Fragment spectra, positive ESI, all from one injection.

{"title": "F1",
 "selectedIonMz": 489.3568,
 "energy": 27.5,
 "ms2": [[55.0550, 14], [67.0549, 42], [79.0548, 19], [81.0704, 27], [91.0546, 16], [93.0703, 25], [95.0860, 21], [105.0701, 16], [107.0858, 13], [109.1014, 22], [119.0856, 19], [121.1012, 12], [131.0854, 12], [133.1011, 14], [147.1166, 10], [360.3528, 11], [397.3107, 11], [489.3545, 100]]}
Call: Unknown.

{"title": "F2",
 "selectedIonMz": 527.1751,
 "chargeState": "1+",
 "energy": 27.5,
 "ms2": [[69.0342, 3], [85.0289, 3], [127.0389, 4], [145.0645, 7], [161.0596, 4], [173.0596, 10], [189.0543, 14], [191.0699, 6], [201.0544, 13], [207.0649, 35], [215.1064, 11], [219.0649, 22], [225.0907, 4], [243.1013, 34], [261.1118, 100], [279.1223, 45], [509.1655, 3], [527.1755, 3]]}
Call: Composition C24H31O13+; not identified further.
Peaks:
  527.1755 = precursor
  279.1223 = C15H19O5+
  261.1118 = C15H17O4+
  243.1013 = C15H15O3+
  225.0907 = C15H13O2+
  219.0649 = C12H11O4+
  215.1064 = C14H15O2+
  207.0649 = C11H11O4+
  201.0544 = C12H9O3+
  191.0699 = C11H11O3+
  189.0543 = C11H9O3+
  173.0596 = C11H9O2+
  145.0645 = C10H9O+

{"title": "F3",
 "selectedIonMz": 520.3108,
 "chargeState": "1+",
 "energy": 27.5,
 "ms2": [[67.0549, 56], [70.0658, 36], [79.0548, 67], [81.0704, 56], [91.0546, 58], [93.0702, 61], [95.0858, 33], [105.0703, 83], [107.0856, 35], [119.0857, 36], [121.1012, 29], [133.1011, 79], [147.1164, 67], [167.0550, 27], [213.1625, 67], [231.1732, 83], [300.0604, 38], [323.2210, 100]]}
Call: Composition C25H46NO10+; not identified further.
Peaks:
  323.2210 = C19H31O4+
  167.0550 = C5H11O6+
  147.1164 = C11H15+
  133.1011 = C10H13+
  121.1012 = C9H13+
  119.0857 = C9H11+
  107.0856 = C8H11+
  105.0703 = C8H9+
  95.0858 = C7H11+
  93.0702 = C7H9+
  91.0546 = C7H7+
  81.0704 = C6H9+
  79.0548 = C6H7+
  67.0549 = C5H7+

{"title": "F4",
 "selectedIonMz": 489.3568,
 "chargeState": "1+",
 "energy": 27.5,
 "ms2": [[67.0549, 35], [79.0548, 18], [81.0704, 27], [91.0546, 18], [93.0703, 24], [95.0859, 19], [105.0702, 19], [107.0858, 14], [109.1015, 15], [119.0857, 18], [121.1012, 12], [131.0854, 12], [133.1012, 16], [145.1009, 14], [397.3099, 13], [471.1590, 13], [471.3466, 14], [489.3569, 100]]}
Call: Composition C30H49O5+; not identified further.
Peaks:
  489.3569 = precursor
  471.3466 = C30H47O4+ (H2O lost)
  397.3099 = C27H41O2+ (C3H8O3 lost)
  145.1009 = C11H13+
  133.1012 = C10H13+
  131.0854 = C10H11+
  121.1012 = C9H13+
  119.0857 = C9H11+
  109.1015 = C8H13+
  107.0858 = C8H11+
  105.0702 = C8H9+
  95.0859 = C7H11+
  93.0703 = C7H9+
  91.0546 = C7H7+
  81.0704 = C6H9+
  79.0548 = C6H7+
  67.0549 = C5H7+

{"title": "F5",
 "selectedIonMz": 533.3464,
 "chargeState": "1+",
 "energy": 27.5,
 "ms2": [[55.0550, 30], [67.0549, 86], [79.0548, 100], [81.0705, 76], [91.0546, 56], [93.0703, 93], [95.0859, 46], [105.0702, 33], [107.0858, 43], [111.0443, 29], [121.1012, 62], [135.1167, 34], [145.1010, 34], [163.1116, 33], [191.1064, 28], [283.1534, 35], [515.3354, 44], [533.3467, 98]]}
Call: Ion formula probably C31H49O7+.
Peaks:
  533.3467 = precursor
  515.3354 = C31H47O6+ (H2O lost)
  283.1534 = C15H23O5+
  191.1064 = C12H15O2+
  163.1116 = C11H15O+
  145.1010 = C11H13+
  135.1167 = C10H15+
  121.1012 = C9H13+
  111.0443 = C6H7O2+
  107.0858 = C8H11+
  105.0702 = C8H9+
  95.0859 = C7H11+
  93.0703 = C7H9+
  91.0546 = C7H7+
  81.0705 = C6H9+
  79.0548 = C6H7+
  67.0549 = C5H7+
  55.0550 = C4H7+

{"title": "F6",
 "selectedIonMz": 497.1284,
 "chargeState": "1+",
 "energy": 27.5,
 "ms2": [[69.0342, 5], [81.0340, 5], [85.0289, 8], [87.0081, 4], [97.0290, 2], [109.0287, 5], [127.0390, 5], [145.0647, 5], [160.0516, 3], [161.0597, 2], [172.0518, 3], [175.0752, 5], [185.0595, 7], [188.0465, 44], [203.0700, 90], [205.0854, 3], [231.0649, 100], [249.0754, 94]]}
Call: Composition C22H25O13+; not identified further.
Peaks:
  249.0754 = C13H13O5+
  231.0649 = C13H11O4+
  203.0700 = C12H11O3+
  188.0465 = C11H8O3+•
  185.0595 = C12H9O2+
  175.0752 = C11H11O2+
  145.0647 = C10H9O+
  127.0390 = C6H7O3+
  109.0287 = C6H5O2+
  85.0289 = C4H5O2+
  81.0340 = C5H5O+
  69.0342 = C4H5O+

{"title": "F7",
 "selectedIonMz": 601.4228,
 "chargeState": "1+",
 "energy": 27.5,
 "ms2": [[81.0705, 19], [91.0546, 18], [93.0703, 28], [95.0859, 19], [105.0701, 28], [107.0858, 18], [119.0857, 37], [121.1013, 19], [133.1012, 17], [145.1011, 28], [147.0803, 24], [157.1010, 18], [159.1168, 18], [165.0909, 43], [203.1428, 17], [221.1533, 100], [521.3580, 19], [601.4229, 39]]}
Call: Composition C40H57O4+; not identified further. Class: Prenol lipids.
Peaks:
  601.4229 = precursor
  221.1533 = C14H21O2+
  203.1428 = C14H19O+
  165.0909 = C10H13O2+
  159.1168 = C12H15+
  157.1010 = C12H13+
  147.0803 = C10H11O+
  145.1011 = C11H13+
  133.1012 = C10H13+
  121.1013 = C9H13+
  119.0857 = C9H11+
  107.0858 = C8H11+
  105.0701 = C8H9+
  95.0859 = C7H11+
  93.0703 = C7H9+
  91.0546 = C7H7+
  81.0705 = C6H9+

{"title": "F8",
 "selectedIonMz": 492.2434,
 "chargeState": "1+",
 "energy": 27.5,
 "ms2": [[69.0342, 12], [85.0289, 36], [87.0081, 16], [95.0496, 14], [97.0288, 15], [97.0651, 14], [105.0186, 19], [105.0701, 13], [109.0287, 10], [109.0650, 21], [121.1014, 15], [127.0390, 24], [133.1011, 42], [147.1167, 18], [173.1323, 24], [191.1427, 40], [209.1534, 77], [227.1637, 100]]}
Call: Composition C22H38NO11+; not identified further.
Peaks:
  227.1637 = C13H23O3+
  209.1534 = C13H21O2+
  191.1427 = C13H19O+
  173.1323 = C13H17+
  147.1167 = C11H15+
  133.1011 = C10H13+
  127.0390 = C6H7O3+
  121.1014 = C9H13+
  109.0650 = C7H9O+
  109.0287 = C6H5O2+
  105.0701 = C8H9+
  105.0186 = C3H5O4+
  97.0651 = C6H9O+
  97.0288 = C5H5O2+
  95.0496 = C6H7O+
  87.0081 = C3H3O3+
  85.0289 = C4H5O2+
  69.0342 = C4H5O+

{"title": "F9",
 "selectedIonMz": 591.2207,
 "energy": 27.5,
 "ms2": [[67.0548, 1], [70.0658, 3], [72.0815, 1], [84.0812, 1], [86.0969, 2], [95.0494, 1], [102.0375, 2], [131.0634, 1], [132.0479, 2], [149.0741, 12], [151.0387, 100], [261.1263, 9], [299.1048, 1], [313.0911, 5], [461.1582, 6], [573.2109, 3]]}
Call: Unknown.

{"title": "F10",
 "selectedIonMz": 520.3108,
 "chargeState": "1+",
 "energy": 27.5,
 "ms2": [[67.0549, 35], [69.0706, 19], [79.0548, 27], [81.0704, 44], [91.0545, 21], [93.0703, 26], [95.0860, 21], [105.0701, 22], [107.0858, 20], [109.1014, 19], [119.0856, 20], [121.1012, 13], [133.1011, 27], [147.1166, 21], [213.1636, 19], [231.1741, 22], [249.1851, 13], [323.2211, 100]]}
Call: C25H46NO10+; most likely C25H42O10 as [M+NH4]+. No structure assigned.
Peaks:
  323.2211 = C19H31O4+
  249.1851 = C16H25O2+
  231.1741 = C16H23O+
  213.1636 = C16H21+
  147.1166 = C11H15+
  133.1011 = C10H13+
  121.1012 = C9H13+
  119.0856 = C9H11+
  109.1014 = C8H13+
  107.0858 = C8H11+
  105.0701 = C8H9+
  95.0860 = C7H11+
  93.0703 = C7H9+
  91.0545 = C7H7+
  81.0704 = C6H9+
  79.0548 = C6H7+
  69.0706 = C5H9+
  67.0549 = C5H7+

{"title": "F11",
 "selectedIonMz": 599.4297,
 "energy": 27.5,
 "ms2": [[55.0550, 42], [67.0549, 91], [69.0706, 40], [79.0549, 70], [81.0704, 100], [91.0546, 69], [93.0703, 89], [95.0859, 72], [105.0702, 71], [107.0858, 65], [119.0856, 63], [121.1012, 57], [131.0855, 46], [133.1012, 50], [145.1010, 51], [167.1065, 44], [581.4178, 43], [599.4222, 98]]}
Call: No confident match or formula.

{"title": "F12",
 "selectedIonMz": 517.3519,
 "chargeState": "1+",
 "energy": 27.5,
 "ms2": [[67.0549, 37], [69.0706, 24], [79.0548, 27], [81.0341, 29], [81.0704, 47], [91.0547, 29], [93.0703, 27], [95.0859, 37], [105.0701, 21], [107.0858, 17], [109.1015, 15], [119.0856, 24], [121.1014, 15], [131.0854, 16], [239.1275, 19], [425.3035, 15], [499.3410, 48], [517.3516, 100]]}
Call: Composition C31H49O6+; not identified further.
Peaks:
  517.3516 = precursor
  499.3410 = C31H47O5+ (H2O lost)
  239.1275 = C13H19O4+
  131.0854 = C10H11+
  121.1014 = C9H13+
  119.0856 = C9H11+
  109.1015 = C8H13+
  107.0858 = C8H11+
  105.0701 = C8H9+
  95.0859 = C7H11+
  93.0703 = C7H9+
  91.0547 = C7H7+
  81.0704 = C6H9+
  81.0341 = C5H5O+
  79.0548 = C6H7+
  69.0706 = C5H9+
  67.0549 = C5H7+

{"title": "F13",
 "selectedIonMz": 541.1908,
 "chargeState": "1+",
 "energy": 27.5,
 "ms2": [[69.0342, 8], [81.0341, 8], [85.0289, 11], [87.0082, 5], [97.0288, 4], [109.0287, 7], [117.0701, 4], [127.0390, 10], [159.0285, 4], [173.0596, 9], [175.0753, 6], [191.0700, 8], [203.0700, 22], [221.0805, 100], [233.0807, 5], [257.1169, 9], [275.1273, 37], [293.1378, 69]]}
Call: Composition C25H33O13+; not identified further.
Peaks:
  293.1378 = C16H21O5+
  275.1273 = C16H19O4+
  257.1169 = C16H17O3+
  233.0807 = C13H13O4+
  221.0805 = C12H13O4+
  203.0700 = C12H11O3+
  191.0700 = C11H11O3+
  175.0753 = C11H11O2+
  173.0596 = C11H9O2+
  159.0285 = C6H7O5+
  127.0390 = C6H7O3+
  109.0287 = C6H5O2+
  97.0288 = C5H5O2+
  87.0082 = C3H3O3+
  85.0289 = C4H5O2+
  81.0341 = C5H5O+
  69.0342 = C4H5O+

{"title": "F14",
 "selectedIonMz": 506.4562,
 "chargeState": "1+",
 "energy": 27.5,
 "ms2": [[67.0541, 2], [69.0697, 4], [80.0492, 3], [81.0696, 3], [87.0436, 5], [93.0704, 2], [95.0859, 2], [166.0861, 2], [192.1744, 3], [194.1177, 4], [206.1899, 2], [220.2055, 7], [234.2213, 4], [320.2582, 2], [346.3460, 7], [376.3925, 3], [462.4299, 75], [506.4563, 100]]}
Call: Composition C32H60NO3+; not identified further.
Peaks:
  506.4563 = precursor
  462.4299 = C30H56NO2+ (C2H4O lost)
  346.3460 = C24H44N+
  234.2213 = C16H28N+
  220.2055 = C15H26N+
  194.1177 = C11H16NO2+
  192.1744 = C13H22N+
  87.0436 = C4H7O2+
  80.0492 = C5H6N+
  69.0697 = C5H9+

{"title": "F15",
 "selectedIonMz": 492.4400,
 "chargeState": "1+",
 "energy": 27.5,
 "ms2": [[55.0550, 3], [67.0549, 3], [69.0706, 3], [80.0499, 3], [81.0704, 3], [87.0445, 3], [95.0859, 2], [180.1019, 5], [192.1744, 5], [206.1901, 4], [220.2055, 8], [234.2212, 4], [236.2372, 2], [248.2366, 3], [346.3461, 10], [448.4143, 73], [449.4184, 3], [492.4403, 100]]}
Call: Composition C31H58NO3+; not identified further.
Peaks:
  492.4403 = precursor
  448.4143 = C29H54NO2+ (C2H4O lost)
  346.3461 = C24H44N+
  234.2212 = C16H28N+
  220.2055 = C15H26N+
  206.1901 = C14H24N+
  192.1744 = C13H22N+
  180.1019 = C10H14NO2+
  69.0706 = C5H9+

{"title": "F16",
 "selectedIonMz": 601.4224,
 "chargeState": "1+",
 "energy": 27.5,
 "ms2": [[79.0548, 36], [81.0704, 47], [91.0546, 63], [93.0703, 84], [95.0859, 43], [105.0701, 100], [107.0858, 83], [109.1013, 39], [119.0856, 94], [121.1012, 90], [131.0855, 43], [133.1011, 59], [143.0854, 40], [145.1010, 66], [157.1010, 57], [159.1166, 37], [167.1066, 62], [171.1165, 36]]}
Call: Composition C40H57O4+; not identified further. Class: Prenol lipids.
Peaks:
  171.1165 = C13H15+
  167.1066 = C10H15O2+
  159.1166 = C12H15+
  157.1010 = C12H13+
  145.1010 = C11H13+
  143.0854 = C11H11+
  133.1011 = C10H13+
  131.0855 = C10H11+
  121.1012 = C9H13+
  119.0856 = C9H11+
  109.1013 = C8H13+
  107.0858 = C8H11+
  105.0701 = C8H9+
  95.0859 = C7H11+
  93.0703 = C7H9+
  91.0546 = C7H7+
  81.0704 = C6H9+
  79.0548 = C6H7+

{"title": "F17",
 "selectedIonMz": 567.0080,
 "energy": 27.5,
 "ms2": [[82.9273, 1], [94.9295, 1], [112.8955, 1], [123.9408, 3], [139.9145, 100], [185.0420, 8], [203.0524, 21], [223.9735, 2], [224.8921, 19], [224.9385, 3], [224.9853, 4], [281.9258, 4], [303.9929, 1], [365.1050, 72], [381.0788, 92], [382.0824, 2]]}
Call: Unknown.

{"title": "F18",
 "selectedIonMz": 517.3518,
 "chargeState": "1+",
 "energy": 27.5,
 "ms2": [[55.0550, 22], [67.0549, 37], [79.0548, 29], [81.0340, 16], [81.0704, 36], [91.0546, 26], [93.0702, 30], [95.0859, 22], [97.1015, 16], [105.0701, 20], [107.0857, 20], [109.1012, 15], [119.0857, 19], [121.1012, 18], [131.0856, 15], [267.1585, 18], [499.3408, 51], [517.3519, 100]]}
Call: Composition C31H49O6+; not identified further.
Peaks:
  517.3519 = precursor
  499.3408 = C31H47O5+ (H2O lost)
  267.1585 = C15H23O4+
  131.0856 = C10H11+
  121.1012 = C9H13+
  119.0857 = C9H11+
  109.1012 = C8H13+
  107.0857 = C8H11+
  105.0701 = C8H9+
  97.1015 = C7H13+
  95.0859 = C7H11+
  93.0702 = C7H9+
  91.0546 = C7H7+
  81.0704 = C6H9+
  81.0340 = C5H5O+
  79.0548 = C6H7+
  67.0549 = C5H7+
  55.0550 = C4H7+

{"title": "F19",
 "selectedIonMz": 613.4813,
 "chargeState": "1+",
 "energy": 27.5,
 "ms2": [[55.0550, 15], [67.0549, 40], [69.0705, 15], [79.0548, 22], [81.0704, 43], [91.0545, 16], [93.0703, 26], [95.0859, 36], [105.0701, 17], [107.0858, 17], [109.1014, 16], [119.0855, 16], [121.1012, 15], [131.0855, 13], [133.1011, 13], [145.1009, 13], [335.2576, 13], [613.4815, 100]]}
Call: C39H65O5+; most likely C39H64O5 as [M+H]+. No structure assigned. Class: Glycerolipids.
Peaks:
  613.4815 = precursor
  335.2576 = C21H35O3+
  145.1009 = C11H13+
  133.1011 = C10H13+
  131.0855 = C10H11+
  121.1012 = C9H13+
  119.0855 = C9H11+
  109.1014 = C8H13+
  107.0858 = C8H11+
  105.0701 = C8H9+
  95.0859 = C7H11+
  93.0703 = C7H9+
  91.0545 = C7H7+
  81.0704 = C6H9+
  79.0548 = C6H7+
  69.0705 = C5H9+
  67.0549 = C5H7+
  55.0550 = C4H7+

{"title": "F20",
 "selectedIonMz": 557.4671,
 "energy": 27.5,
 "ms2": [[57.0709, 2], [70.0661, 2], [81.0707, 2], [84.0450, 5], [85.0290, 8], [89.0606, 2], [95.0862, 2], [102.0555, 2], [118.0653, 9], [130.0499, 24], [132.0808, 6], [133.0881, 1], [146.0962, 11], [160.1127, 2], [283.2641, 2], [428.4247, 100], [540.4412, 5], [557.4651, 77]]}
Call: Unknown.

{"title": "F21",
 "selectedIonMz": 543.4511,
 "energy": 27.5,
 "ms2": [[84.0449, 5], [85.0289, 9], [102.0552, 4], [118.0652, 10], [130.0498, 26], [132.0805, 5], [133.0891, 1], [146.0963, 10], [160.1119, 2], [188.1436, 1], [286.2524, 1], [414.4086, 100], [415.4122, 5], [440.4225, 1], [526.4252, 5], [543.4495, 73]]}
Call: No confident match or formula.

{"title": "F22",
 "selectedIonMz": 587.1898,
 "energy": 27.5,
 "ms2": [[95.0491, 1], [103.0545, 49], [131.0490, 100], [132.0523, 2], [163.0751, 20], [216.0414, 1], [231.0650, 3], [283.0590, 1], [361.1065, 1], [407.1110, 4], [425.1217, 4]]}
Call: No confident match or formula.

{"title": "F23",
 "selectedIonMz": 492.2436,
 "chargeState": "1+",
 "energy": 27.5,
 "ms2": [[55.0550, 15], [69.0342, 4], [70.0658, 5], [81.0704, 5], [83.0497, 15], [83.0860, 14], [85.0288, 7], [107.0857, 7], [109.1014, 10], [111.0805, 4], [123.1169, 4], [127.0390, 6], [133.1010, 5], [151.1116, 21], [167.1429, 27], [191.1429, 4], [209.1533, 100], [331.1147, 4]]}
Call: C22H38NO11+; most likely C22H34O11 as [M+NH4]+. No structure assigned.
Peaks:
  209.1533 = C13H21O2+
  191.1429 = C13H19O+
  167.1429 = C11H19O+
  151.1116 = C10H15O+
  133.1010 = C10H13+
  127.0390 = C6H7O3+
  123.1169 = C9H15+
  109.1014 = C8H13+
  107.0857 = C8H11+
  85.0288 = C4H5O2+
  83.0860 = C6H11+
  83.0497 = C5H7O+
  81.0704 = C6H9+
  69.0342 = C4H5O+
  55.0550 = C4H7+

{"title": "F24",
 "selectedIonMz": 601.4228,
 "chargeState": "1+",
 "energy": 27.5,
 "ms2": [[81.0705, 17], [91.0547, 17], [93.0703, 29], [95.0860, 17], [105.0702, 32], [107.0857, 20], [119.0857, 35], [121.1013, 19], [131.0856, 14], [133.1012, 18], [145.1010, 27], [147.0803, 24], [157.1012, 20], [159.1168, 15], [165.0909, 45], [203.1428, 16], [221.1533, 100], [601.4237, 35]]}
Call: Composition C40H57O4+; not identified further. Class: Prenol lipids.
Peaks:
  601.4237 = precursor
  221.1533 = C14H21O2+
  203.1428 = C14H19O+
  165.0909 = C10H13O2+
  159.1168 = C12H15+
  157.1012 = C12H13+
  147.0803 = C10H11O+
  145.1010 = C11H13+
  133.1012 = C10H13+
  131.0856 = C10H11+
  121.1013 = C9H13+
  119.0857 = C9H11+
  107.0857 = C8H11+
  105.0702 = C8H9+
  95.0860 = C7H11+
  93.0703 = C7H9+
  91.0547 = C7H7+
  81.0705 = C6H9+

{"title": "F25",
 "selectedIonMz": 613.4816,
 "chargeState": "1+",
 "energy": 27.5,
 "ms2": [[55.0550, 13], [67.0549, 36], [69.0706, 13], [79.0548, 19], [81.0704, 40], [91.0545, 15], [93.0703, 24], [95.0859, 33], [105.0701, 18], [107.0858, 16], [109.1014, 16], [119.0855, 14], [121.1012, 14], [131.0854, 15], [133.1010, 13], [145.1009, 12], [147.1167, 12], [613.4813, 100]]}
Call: C39H65O5+; most likely C39H64O5 as [M+H]+. No structure assigned. Class: Glycerolipids.
Peaks:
  613.4813 = precursor
  147.1167 = C11H15+
  145.1009 = C11H13+
  133.1010 = C10H13+
  131.0854 = C10H11+
  121.1012 = C9H13+
  119.0855 = C9H11+
  109.1014 = C8H13+
  107.0858 = C8H11+
  105.0701 = C8H9+
  95.0859 = C7H11+
  93.0703 = C7H9+
  91.0545 = C7H7+
  81.0704 = C6H9+
  79.0548 = C6H7+
  69.0706 = C5H9+
  67.0549 = C5H7+
  55.0550 = C4H7+

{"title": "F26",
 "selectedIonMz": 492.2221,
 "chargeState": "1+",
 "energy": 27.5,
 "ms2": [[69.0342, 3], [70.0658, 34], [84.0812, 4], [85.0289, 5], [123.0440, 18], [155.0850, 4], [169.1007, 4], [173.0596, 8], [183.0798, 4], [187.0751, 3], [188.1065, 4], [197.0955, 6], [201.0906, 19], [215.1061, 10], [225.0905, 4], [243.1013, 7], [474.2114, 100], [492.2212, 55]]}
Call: C25H34NO9+; most likely C25H33NO9 as [M+H]+. No structure assigned.
Peaks:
  492.2212 = precursor
  474.2114 = C25H32NO8+ (H2O lost)
  243.1013 = C15H15O3+
  225.0905 = C15H13O2+
  215.1061 = C14H15O2+
  201.0906 = C13H13O2+
  197.0955 = C14H13O+
  173.0596 = C11H9O2+
  169.1007 = C13H13+
  155.0850 = C12H11+
  123.0440 = C7H7O2+
  85.0289 = C4H5O2+
  84.0812 = C5H10N+
  70.0658 = C4H8N+

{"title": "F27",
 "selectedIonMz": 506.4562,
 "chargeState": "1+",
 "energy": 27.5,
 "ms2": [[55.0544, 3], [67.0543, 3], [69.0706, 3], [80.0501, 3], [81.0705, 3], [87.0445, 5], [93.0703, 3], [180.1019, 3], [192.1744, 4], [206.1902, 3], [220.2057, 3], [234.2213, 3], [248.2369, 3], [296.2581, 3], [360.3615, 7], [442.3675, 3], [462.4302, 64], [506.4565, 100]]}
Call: Composition C32H60NO3+; not identified further.
Peaks:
  506.4565 = precursor
  462.4302 = C30H56NO2+ (C2H4O lost)
  360.3615 = C25H46N+
  296.2581 = C18H34NO2+
  248.2369 = C17H30N+
  234.2213 = C16H28N+
  220.2057 = C15H26N+
  206.1902 = C14H24N+
  192.1744 = C13H22N+
  180.1019 = C10H14NO2+
  93.0703 = C7H9+
  87.0445 = C4H7O2+
  81.0705 = C6H9+
  80.0501 = C5H6N+
  69.0706 = C5H9+
  67.0543 = C5H7+
  55.0544 = C4H7+

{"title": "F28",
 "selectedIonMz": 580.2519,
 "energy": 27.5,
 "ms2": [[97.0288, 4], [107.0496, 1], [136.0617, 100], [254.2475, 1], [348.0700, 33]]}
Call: No confident match or formula.

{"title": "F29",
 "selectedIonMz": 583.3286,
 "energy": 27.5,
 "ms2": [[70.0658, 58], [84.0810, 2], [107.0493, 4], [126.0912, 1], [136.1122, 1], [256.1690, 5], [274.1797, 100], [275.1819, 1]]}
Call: Unknown.

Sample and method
Source given for the study: Coriandrum sativum
Instrument: Q Exactive
Study: Reference metabolome of Coriandrum sativum, several tissues, redundant spectra removed
